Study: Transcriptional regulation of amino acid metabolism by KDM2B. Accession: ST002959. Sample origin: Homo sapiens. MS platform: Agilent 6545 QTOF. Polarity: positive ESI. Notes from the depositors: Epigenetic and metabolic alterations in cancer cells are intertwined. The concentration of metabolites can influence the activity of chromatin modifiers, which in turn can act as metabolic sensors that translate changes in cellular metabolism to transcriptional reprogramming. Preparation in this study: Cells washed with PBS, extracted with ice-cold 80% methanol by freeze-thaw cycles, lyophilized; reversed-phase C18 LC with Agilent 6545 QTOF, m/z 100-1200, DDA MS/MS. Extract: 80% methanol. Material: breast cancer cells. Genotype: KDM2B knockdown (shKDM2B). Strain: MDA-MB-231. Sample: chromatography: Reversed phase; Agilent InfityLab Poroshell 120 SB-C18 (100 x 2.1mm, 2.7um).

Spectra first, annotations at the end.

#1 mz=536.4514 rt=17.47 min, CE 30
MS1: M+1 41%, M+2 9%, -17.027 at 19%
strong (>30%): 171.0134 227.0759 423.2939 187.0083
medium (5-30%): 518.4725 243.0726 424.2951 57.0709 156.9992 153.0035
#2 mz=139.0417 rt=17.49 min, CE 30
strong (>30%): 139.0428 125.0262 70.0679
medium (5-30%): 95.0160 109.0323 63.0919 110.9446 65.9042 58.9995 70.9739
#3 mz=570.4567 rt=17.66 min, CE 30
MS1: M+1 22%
strong (>30%): 89.0605 [C4H9O2+] 133.0866 [C6H13O3+]
medium (5-30%): 177.1112
weak (<5%): 347.2779 57.0709 87.0451 371.2287 134.0896 90.0637 199.0450
#4 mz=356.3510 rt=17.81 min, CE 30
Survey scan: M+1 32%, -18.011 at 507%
strong (>30%): 57.0710 [C4H9+] 71.0864 [C5H11+] 85.1019 [C6H13+] 97.1018 [C7H13+] 83.0863 [C6H11+] 338.3434 [C22H44NO+] 117.0739 324.3101 69.0708 [C5H9+] 95.0864 [C7H11+]
#5 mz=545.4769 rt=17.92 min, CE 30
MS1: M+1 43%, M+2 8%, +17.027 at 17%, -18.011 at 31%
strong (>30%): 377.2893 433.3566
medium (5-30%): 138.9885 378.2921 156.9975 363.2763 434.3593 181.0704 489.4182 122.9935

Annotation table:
1 (536.4514): Unknown.
2 (139.0417): Unassigned.
3 (570.4567): Likely formula C29H60O9 ([M+NH4]+, ion C29H64NO9+). Likely class: Organooxygen compounds.
Candidates for C29H60O9 [M+NH4]+, with the chance of each: CCCCCCCCCCCC(C)OCCOCCOCCOCCOCCOCCOCCOCCO, p=0.26; CCCCCCCCCCCCCOCCOCCOCCOCCOCCOCCOCCOCCO, p=0.14; CCCCCCCCCCC(CC)OCCOCCOCCOCCOCCOCCOCCOCCO (in silico), p=0.04; CCCCCCC(CCCCCC)OCCOCCOCCOCCOCCOCCOCCOCCO (in silico), p=0.03; not listed, p=0.53
4 (356.3510): The ion is C22H46NO2+.
5 (545.4769): Unassigned.
